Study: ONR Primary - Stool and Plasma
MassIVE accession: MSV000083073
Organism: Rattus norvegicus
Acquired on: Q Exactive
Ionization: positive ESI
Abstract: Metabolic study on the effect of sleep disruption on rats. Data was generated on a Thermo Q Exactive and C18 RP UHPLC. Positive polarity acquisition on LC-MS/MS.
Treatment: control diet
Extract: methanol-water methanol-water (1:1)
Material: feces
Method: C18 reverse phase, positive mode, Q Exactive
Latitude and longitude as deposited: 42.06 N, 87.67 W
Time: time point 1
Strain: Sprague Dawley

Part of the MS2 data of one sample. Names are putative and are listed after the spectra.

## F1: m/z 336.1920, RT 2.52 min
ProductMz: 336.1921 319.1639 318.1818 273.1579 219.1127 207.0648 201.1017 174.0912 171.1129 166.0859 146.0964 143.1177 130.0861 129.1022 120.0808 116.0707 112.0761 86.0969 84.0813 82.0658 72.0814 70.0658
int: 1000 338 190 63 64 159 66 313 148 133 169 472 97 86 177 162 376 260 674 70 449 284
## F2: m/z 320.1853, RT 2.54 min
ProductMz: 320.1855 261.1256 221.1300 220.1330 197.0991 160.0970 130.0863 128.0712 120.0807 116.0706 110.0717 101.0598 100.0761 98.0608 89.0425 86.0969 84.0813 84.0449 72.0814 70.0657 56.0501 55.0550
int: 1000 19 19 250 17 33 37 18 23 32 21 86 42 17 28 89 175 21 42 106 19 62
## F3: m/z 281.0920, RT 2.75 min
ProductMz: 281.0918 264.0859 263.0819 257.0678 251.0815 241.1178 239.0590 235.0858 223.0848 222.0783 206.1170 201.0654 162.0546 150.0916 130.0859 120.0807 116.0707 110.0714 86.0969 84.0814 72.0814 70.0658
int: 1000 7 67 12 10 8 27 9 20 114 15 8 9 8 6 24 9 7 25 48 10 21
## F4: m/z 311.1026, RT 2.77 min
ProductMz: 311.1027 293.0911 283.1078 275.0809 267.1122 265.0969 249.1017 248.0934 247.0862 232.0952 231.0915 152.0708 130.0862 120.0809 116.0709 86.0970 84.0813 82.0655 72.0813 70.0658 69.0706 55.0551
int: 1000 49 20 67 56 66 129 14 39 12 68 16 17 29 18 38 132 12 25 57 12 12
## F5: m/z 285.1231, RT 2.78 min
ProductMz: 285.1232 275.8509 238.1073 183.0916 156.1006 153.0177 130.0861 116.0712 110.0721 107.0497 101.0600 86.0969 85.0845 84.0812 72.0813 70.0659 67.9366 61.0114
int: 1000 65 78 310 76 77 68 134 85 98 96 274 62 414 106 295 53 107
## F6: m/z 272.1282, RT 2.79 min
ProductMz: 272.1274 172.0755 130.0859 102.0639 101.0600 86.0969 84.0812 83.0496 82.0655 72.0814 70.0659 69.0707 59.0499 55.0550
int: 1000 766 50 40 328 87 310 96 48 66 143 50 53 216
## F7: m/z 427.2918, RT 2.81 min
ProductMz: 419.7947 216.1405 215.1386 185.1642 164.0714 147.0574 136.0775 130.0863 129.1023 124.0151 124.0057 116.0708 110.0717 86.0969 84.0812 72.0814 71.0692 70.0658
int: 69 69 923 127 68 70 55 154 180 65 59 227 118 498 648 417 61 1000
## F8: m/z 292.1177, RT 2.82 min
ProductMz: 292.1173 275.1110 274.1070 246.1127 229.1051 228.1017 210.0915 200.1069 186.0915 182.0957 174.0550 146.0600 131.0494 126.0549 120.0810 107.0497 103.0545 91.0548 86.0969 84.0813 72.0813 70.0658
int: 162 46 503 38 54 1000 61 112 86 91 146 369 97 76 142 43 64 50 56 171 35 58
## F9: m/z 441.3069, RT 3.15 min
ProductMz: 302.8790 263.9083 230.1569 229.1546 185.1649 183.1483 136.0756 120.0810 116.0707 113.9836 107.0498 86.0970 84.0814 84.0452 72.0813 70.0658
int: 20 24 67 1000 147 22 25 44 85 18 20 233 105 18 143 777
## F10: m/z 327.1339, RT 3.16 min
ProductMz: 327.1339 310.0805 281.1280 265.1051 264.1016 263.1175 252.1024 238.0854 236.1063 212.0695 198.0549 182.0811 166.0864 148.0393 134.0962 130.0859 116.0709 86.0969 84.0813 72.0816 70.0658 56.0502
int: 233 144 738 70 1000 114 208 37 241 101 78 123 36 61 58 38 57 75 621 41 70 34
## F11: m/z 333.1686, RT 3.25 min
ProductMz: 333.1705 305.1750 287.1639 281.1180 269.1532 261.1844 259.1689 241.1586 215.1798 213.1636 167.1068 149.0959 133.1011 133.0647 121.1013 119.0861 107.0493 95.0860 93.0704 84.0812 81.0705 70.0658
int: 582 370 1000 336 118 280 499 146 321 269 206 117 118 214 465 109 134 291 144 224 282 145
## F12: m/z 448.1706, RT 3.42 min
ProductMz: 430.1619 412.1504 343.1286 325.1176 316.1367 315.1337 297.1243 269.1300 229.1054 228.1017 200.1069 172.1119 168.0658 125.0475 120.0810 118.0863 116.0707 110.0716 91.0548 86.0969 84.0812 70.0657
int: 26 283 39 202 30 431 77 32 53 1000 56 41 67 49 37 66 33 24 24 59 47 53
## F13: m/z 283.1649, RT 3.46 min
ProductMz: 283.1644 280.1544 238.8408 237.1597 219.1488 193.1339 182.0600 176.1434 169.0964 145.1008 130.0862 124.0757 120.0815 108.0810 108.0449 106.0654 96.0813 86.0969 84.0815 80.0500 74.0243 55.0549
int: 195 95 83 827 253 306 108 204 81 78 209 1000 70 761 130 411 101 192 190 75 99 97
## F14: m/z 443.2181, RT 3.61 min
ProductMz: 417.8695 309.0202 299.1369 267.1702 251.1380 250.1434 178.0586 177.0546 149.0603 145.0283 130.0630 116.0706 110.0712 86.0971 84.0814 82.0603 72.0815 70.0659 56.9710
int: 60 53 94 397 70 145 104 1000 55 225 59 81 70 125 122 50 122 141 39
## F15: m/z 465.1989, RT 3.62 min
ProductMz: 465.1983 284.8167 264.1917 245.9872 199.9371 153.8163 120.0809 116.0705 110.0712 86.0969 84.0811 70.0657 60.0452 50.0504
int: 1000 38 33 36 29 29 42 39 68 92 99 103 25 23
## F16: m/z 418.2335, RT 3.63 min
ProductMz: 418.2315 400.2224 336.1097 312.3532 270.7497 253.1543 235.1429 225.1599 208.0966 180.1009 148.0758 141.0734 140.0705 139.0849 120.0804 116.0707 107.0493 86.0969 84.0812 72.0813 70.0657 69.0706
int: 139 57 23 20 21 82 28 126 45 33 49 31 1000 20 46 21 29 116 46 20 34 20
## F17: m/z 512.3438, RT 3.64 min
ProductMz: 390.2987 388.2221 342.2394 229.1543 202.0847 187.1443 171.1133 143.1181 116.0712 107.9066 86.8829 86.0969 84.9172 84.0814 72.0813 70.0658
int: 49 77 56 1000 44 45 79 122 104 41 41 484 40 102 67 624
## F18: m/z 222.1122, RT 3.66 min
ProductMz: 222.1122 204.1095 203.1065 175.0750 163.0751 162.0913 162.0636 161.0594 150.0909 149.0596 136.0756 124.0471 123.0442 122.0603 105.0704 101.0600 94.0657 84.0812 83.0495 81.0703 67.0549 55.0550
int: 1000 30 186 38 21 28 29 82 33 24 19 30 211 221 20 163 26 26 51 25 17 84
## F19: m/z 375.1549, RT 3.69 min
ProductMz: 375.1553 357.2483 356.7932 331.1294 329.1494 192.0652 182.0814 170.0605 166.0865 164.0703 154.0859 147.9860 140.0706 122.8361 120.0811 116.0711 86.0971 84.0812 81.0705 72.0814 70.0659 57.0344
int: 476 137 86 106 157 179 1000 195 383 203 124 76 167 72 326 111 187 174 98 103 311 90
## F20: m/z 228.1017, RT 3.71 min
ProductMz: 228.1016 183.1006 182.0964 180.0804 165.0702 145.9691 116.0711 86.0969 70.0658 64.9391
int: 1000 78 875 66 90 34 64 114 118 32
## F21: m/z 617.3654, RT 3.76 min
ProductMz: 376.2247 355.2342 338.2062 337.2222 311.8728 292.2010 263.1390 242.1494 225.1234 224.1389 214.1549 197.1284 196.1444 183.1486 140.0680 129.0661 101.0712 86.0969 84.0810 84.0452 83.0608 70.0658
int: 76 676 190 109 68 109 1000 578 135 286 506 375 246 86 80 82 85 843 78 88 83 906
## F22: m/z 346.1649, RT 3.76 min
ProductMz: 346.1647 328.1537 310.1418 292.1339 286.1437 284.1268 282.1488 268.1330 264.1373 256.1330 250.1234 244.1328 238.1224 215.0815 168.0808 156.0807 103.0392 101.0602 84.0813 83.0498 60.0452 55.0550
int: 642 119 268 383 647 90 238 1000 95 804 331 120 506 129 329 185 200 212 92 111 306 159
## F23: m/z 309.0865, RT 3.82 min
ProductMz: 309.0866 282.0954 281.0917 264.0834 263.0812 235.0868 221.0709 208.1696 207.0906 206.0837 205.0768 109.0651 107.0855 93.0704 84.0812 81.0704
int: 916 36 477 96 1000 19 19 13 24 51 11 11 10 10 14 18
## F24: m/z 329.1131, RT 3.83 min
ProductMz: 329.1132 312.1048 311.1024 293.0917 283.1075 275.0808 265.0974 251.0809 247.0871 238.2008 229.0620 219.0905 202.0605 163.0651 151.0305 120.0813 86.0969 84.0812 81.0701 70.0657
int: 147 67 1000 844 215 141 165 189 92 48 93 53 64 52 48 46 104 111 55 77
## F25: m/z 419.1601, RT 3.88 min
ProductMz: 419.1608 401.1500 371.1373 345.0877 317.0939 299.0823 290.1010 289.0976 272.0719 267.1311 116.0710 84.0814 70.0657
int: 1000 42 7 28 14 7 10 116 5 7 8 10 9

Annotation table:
F1 (336.1920): Tentative composition C17H26N3O4+.
Annotated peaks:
70.0658 C4H8N+
72.0814 C4H10N+
82.0658 C5H8N+
84.0813 C5H10N+
86.0969 C5H12N+
112.0761 C6H10NO+
116.0707 C5H10NO2+
120.0808 C8H10N+
129.1022 C6H13N2O+
130.0861 C6H12NO2+
143.1177 C7H15N2O+ loss of C10H11NO3
146.0964 C10H12N+ loss of C7H14N2O4
166.0859 C9H12NO2+ loss of C8H14N2O2
171.1129 C8H15N2O2+ loss of C9H11NO2
174.0912 C11H12NO+ loss of C6H14N2O3
201.1017 C12H13N2O+ loss of C5H13NO3
207.0648 C11H11O4+ loss of C6H15N3
219.1127 C12H15N2O2+ loss of C5H11NO2
318.1818 C17H24N3O3+ loss of H2O
336.1921 precursor
F2 (320.1853): The ion is C18H26NO4+. Estimated probability 0.94.
Annotated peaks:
55.0550 C4H7+
56.0501 C3H6N+
70.0657 C4H8N+
72.0814 C4H10N+
84.0449 C4H6NO+
84.0813 C5H10N+
86.0969 C5H12N+
98.0608 C5H8NO+
100.0761 C5H10NO+
101.0598 C5H9O2+
116.0706 C5H10NO2+
120.0807 C8H10N+
128.0712 C6H10NO2+ loss of C12H16O2
130.0863 C6H12NO2+ loss of C12H14O2
160.0970 C7H14NO3+ loss of C11H12O
220.1330 C13H18NO2+ loss of C5H8O2
320.1855 precursor
F3 (281.0920): Ion C16H13N2O3+, likely [M+H]+ of C16H12N2O3; structure open. Estimated probability 0.84.
Annotated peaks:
162.0546 C9H8NO2+ loss of C7H5NO
201.0654 C11H9N2O2+ loss of C5H4O
222.0783 C14H10N2O+•
239.0590 C14H9NO3+•
251.0815 C15H11N2O2+ loss of CH2O
263.0819 C16H11N2O2+ loss of H2O
281.0918 precursor
F4 (311.1026): C17H15N2O4+ fits the precursor and fragments; [M+H]+ of C17H14N2O4. Structure not assigned.
Annotated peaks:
55.0551 C4H7+
69.0706 C5H9+
70.0658 C4H8N+
82.0655 C5H8N+
120.0809 C8H10N+ loss of C9H5NO4
152.0708 C8H10NO2+ loss of C9H5NO2
231.0915 C16H11N2+ loss of CH4O4
247.0862 C16H11N2O+ loss of CH2O2 + H2O
249.1017 C16H13N2O+ loss of CH2O3
265.0969 C16H13N2O2+ loss of CH2O2
267.1122 C16H15N2O2+ loss of CO2
275.0809 C17H11N2O2+ loss of 2 H2O
283.1078 C16H15N2O3+ loss of CO
311.1027 precursor
F5 (285.1231): Tentative composition C16H17N2O3+. Estimated probability 0.83.
Annotated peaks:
70.0659 C4H8N+
72.0813 C4H10N+
84.0812 C5H10N+
101.0600 C5H9O2+ loss of C11H8N2O
107.0497 C7H7O+ loss of C9H10N2O2
116.0712 C5H10NO2+ loss of C11H7NO
130.0861 C6H12NO2+ loss of C10H5NO
183.0916 C12H11N2+ loss of C4H6O3
285.1232 precursor
F6 (272.1282): The ion is C16H18NO3+.
Annotated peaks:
55.0550 C4H7+
59.0499 C3H7O+
69.0707 C5H9+
70.0659 C4H8N+
72.0814 C4H10N+
82.0655 C5H8N+ loss of C11H10O3
83.0496 C5H7O+ loss of C11H11NO2
84.0812 C5H10N+ loss of C11H8O3
86.0969 C5H12N+ loss of C11H6O3
101.0600 C5H9O2+ loss of C11H9NO
130.0859 C6H12NO2+ loss of C10H6O
172.0755 C11H10NO+ loss of C5H8O2
272.1274 precursor
F7 (427.2918): Ion C21H39N4O5+, likely [M+H]+ of C21H38N4O5; structure open. Class: Polypeptides. Estimated probability 0.93.
Annotated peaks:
70.0658 C4H8N+
72.0814 C4H10N+
84.0812 C5H10N+
86.0969 C5H12N+
110.0717 C5H8N3+
116.0708 C5H10NO2+
124.0151 C4H2N3O2+
129.1023 C6H13N2O+
130.0863 C6H12NO2+
164.0714 C9H10NO2+
185.1642 C10H21N2O+
215.1386 C10H19N2O3+
Structure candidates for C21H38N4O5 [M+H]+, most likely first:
CC(C)CC(NC(=O)C(N)C(C)C)C(=O)N1CCCC1C(=O)NC(C(=O)O)C(C)C: 15%
CCC(C)C(NC(=O)C(N)C(C)C)C(=O)N1CCCC1C(=O)NC(C(=O)O)C(C)C (in silico): 7%
other: 78%
F8 (292.1177): The ion is C15H18NO5+. Class: Carboxylic acids and derivatives.
Annotated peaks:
70.0658 C4H8N+
84.0813 C5H10N+
86.0969 C5H12N+
91.0548 C7H7+
103.0545 C8H7+ loss of C7H11NO5
107.0497 C7H7O+ loss of C8H11NO4
120.0810 C8H10N+ loss of C7H8O5
126.0549 C6H8NO2+ loss of C9H10O3
131.0494 C9H7O+ loss of C6H11NO4
146.0600 C9H8NO+ loss of C6H10O4
174.0550 C10H8NO2+ loss of C5H10O3
186.0915 C12H12NO+ loss of C3H6O4
200.1069 C13H14NO+ loss of C2H4O4
210.0915 C14H12NO+ loss of CH6O4
228.1017 C14H14NO2+ loss of CH2O2 + H2O
274.1070 C15H16NO4+ loss of H2O
292.1173 precursor
Structure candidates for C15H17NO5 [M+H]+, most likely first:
O=C(O)CC=CCC(=O)NC(Cc1ccccc1)C(=O)O (in silico): 14%
other: 86%
F9 (441.3069): Ion C22H41N4O5+, likely [M+H]+ of C22H40N4O5; structure open. Class: Polypeptides. Estimated probability 0.97.
Annotated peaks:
70.0658 C4H8N+
72.0813 C4H10N+
84.0814 C5H10N+
86.0970 C5H12N+
116.0707 C5H10NO2+
120.0810 C8H10N+
185.1649 C10H21N2O+
229.1546 C11H21N2O3+
F10 (327.1339): Ion C18H19N2O4+, likely [M+H]+ of C18H18N2O4; structure open.
Annotated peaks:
70.0658 C4H8N+
72.0816 C4H10N+
84.0813 C5H10N+
86.0969 C5H12N+
116.0709 C5H10NO2+
134.0962 C9H12N+ loss of C9H7NO4
148.0393 C8H6NO2+ loss of C10H13NO2
182.0811 C9H12NO3+ loss of C9H7NO
198.0549 C12H8NO2+ loss of C6H11NO2
252.1024 C16H14NO2+ loss of C2H5NO2
263.1175 C17H15N2O+ loss of CH2O2 + H2O
264.1016 C17H14NO2+ loss of CH5NO2
281.1280 C17H17N2O2+ loss of CH2O2
327.1339 precursor
Structure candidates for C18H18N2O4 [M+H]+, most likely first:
NC(CCCCN1C(=O)c2cccc3cccc(c23)C1=O)C(=O)O (in silico): 18%
other: 82%
F11 (333.1686): Formula only (level 4): ion C19H25O5+; adduct uncertain.
Annotated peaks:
81.0705 C6H9+
93.0704 C7H9+
95.0860 C7H11+
107.0493 C7H7O+
119.0861 C9H11+
121.1013 C9H13+
133.0647 C9H9O+
133.1011 C10H13+
149.0959 C10H13O+ loss of C9H12O4
167.1068 C10H15O2+ loss of C9H10O3
213.1636 C16H21+ loss of C3H4O5
215.1798 C16H23+ loss of C3H2O5
241.1586 C17H21O+ loss of C2H4O4
259.1689 C17H23O2+ loss of C2H2O3
261.1844 C17H25O2+ loss of C2O3
269.1532 C18H21O2+ loss of CH2O2 + H2O
281.1180 C18H17O3+ loss of CH8O2
287.1639 C18H23O3+ loss of CH2O2
305.1750 C18H25O4+ loss of CO
333.1705 precursor
F12 (448.1706): Best formula C21H25N3O8 as [M+H]+; not identified further.
Annotated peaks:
70.0657 C4H8N+
84.0812 C5H10N+
86.0969 C5H12N+
118.0863 C5H12NO2+
168.0658 C8H10NO3+
172.1119 C12H14N+
200.1069 C13H14NO+
228.1017 C14H14NO2+
297.1243 C17H17N2O3+ loss of C4H9NO5
315.1337 C17H19N2O4+ loss of C4H7NO4
325.1176 C18H17N2O4+ loss of C3H9NO4
412.1504 C21H22N3O6+ loss of 2 H2O
F13 (283.1649): The ion is C14H23N2O4+. Class: Carboxylic acids and derivatives. Estimated probability 0.99.
Annotated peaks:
55.0549 C4H7+
74.0243 C2H4NO2+
80.0500 C5H6N+
84.0815 C5H10N+ loss of C9H13NO4
86.0969 C5H12N+ loss of C9H11NO4
96.0813 C6H10N+ loss of C8H13NO4
106.0654 C7H8N+ loss of C7H15NO4
108.0449 C6H6NO+ loss of C8H17NO3
108.0810 C7H10N+ loss of C7H13NO4
120.0815 C8H10N+ loss of C6H13NO4
124.0757 C7H10NO+ loss of C7H13NO3
130.0862 C6H12NO2+ loss of C8H11NO2
145.1008 C11H13+ loss of C3H10N2O4
176.1434 C12H18N+ loss of C2H5NO4
193.1339 C11H17N2O+ loss of C3H6O3
219.1488 C13H19N2O+ loss of CH2O2 + H2O
237.1597 C13H21N2O2+ loss of CH2O2
283.1644 precursor
F14 (443.2181): The ion is C24H31N2O6+. Class: Cinnamic acids and derivatives. Estimated probability 0.95.
Annotated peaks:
70.0659 C4H8N+
72.0815 C4H10N+
84.0814 C5H10N+
86.0971 C5H12N+
116.0706 C5H10NO2+
145.0283 C9H5O2+
149.0603 C9H9O2+
177.0546 C10H9O3+
250.1434 C14H20NO3+ loss of C10H11NO3
267.1702 C14H23N2O3+ loss of C10H8O3
F15 (465.1989): Ion C24H30N2NaO6+, likely [M+Na]+ of C24H30N2O6; structure open. Class: Cinnamic acids and derivatives. Another ion of the same compound would help confirm this.
Annotated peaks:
60.0452 C2H6NO+
70.0657 C4H8N+
84.0811 C5H10N+
86.0969 C5H12N+
116.0705 C5H10NO2+
120.0809 C8H10N+
465.1983 precursor
F16 (418.2335): Ion C22H32N3O5+, likely [M+H]+ of C22H31N3O5; structure open. Estimated probability 0.92.
Annotated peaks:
84.0812 C5H10N+
86.0969 C5H12N+
120.0804 C8H10N+
140.0705 C7H10NO2+
148.0758 C9H10NO+
208.0966 C11H14NO3+
225.1599 C12H21N2O2+ loss of C10H11NO3
253.1543 C13H21N2O3+ loss of C9H11NO2
400.2224 C22H30N3O4+ loss of H2O
418.2315 precursor
Structure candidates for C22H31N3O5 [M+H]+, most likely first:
CCC(C)C(NC(=O)C1CCCN1C(C)=O)C(=O)NC(Cc1ccccc1)C(=O)O (in silico): 10%
CC(=O)N1CCCC1C(=O)NC(CC(C)C)C(=O)NC(Cc1ccccc1)C(=O)O (in silico): 4%
CC(=O)N1CCCC1C(=O)NC(Cc1ccccc1)C(=O)NC(CC(C)C)C(=O)O: 3%
other: 83%
F17 (512.3438): Ion C25H46N5O6+, likely [M+H]+ of C25H45N5O6; structure open.
Annotated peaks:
70.0658 C4H8N+
72.0813 C4H10N+
84.0814 C5H10N+
86.0969 C5H12N+
116.0712 C5H10NO2+
143.1181 C7H15N2O+
171.1133 C8H15N2O2+
187.1443 C9H19N2O2+
229.1543 C11H21N2O3+
342.2394 C17H32N3O4+ loss of C8H14N2O2
F18 (222.1122): The ion is C12H16NO3+.
Annotated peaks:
55.0550 C4H7+ loss of C8H9NO3
67.0549 C5H7+ loss of C7H9NO3
81.0703 C6H9+ loss of C6H7NO3
83.0495 C5H7O+ loss of C7H9NO2
84.0812 C5H10N+ loss of C7H6O3
94.0657 C6H8N+ loss of C6H8O3
101.0600 C5H9O2+ loss of C7H7NO
105.0704 C8H9+ loss of C4H7NO3
122.0603 C7H8NO+ loss of C5H8O2
123.0442 C7H7O2+ loss of C5H9NO
136.0756 C8H10NO+ loss of C4H6O2
149.0596 C9H9O2+ loss of C3H7NO
150.0909 C9H12NO+ loss of C3H4O2
161.0594 C10H9O2+ loss of C2H7NO
162.0913 C10H12NO+ loss of C2H4O2
163.0751 C10H11O2+ loss of C2H5NO
175.0750 C11H11O2+ loss of CH5NO
222.1122 precursor
F19 (375.1549): Ion C19H23N2O6+, likely [M+H]+ of C19H22N2O6; structure open. Class: Carboxylic acids and derivatives.
Annotated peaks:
57.0344 C3H5O+
70.0659 C4H8N+
72.0814 C4H10N+
81.0705 C6H9+
84.0812 C5H10N+
86.0971 C5H12N+
116.0711 C5H10NO2+
120.0811 C8H10N+
140.0706 C7H10NO2+
154.0859 C8H12NO2+
164.0703 C9H10NO2+
166.0865 C9H12NO2+
170.0605 C11H8NO+
182.0814 C9H12NO3+ loss of C10H11NO3
192.0652 C10H10NO3+ loss of C9H13NO3
329.1494 C18H21N2O4+ loss of CH2O2
331.1294 C17H19N2O5+ loss of C2H4O
375.1553 precursor
F20 (228.1017): Ion C14H14NO2+, likely [M+H]+ of C14H13NO2; structure open. Estimated probability 0.72.
Annotated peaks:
70.0658 C4H8N+ loss of C10H6O2
165.0702 C13H9+ loss of CH5NO2
180.0804 C13H10N+ loss of CH4O2
182.0964 C13H12N+ loss of CH2O2
228.1016 precursor
F21 (617.3654): Ion C31H49N6O7+, likely [M+H]+ of C31H48N6O7; structure open. Class: Polypeptides. Estimated probability 0.93.
Annotated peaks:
70.0658 C4H8N+
83.0608 C4H7N2+
84.0452 C4H6NO+
84.0810 C5H10N+
86.0969 C5H12N+
101.0712 C4H9N2O+
129.0661 C5H9N2O2+
183.1486 C10H19N2O+
196.1444 C10H18N3O+
197.1284 C10H17N2O2+
214.1549 C10H20N3O2+
224.1389 C11H18N3O2+
225.1234 C11H17N2O3+
263.1390 C14H19N2O3+
292.2010 C14H24N6O+•
337.2222 C16H33O7+
355.2342 C17H31N4O4+
376.2247 C20H30N3O4+
F22 (346.1649): Ion C19H24NO5+, likely [M+H]+ of C19H23NO5; structure open. Estimated probability 0.71.
Annotated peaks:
55.0550 C4H7+
60.0452 C2H6NO+
83.0498 C5H7O+
84.0813 C5H10N+
101.0602 C5H9O2+
103.0392 C4H7O3+
156.0807 C11H10N+ loss of C8H14O5
168.0808 C12H10N+ loss of C7H14O5
238.1224 C16H16NO+ loss of C3H8O4
244.1328 C15H18NO2+ loss of C4H6O3
250.1234 C17H16NO+ loss of C2H8O4
256.1330 C16H18NO2+ loss of C3H6O3
268.1330 C17H18NO2+ loss of C2H6O3
282.1488 C18H20NO2+ loss of CH2O2 + H2O
286.1437 C17H20NO3+ loss of C2H4O2
292.1339 C19H18NO2+ loss of 3 H2O
328.1537 C19H22NO4+ loss of H2O
346.1647 precursor
F23 (309.0865): The ion is C17H13N2O4+.
Annotated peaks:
263.0812 C16H11N2O2+ loss of CH2O2
281.0917 C16H13N2O3+ loss of CO
309.0866 precursor
F24 (329.1131): Ion C17H17N2O5+, likely [M+H]+ of C17H16N2O5; structure open. Class: Harmala alkaloids.
Annotated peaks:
70.0657 C4H8N+
81.0701 C6H9+
84.0812 C5H10N+
120.0813 C8H10N+
229.0620 C12H9N2O3+ loss of C5H8O2
247.0871 C16H11N2O+ loss of CH6O4
265.0974 C16H13N2O2+ loss of CH2O2 + H2O
283.1075 C16H15N2O3+ loss of CH2O2
293.0917 C17H13N2O3+ loss of 2 H2O
311.1024 C17H15N2O4+ loss of H2O
329.1132 precursor
Structure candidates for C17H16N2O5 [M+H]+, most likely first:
O=C(O)c1cc2c([nH]c3ccccc32)c(C(=O)CCC(O)CO)n1 (in silico): 17%
other: 83%
F25 (419.1601): Ion C19H28N2NaO5S+, likely [M+Na]+ of C19H28N2O5S; structure open.
Annotated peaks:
70.0657 C4H8N+
84.0814 C5H10N+
116.0710 C5H10NO2+
267.1311 C11H20N2NaO4+ loss of C8H8OS
272.0719 C13H15NNaO2S+ loss of C6H13NO3
289.0976 C13H18N2NaO2S+ loss of C6H10O3
299.0823 C14H16N2NaO2S+ loss of C5H12O3
317.0939 C14H18N2NaO3S+ loss of C5H10O2
345.0877 C15H18N2NaO4S+ loss of C4H10O
401.1500 C19H26N2NaO4S+ loss of H2O
419.1608 precursor
Structure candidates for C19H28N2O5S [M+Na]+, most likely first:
CC(C)(CO)C(O)C(=O)NCCC(=O)NCCSC(=O)Cc1ccccc1 (in silico): 21%
other: 79%
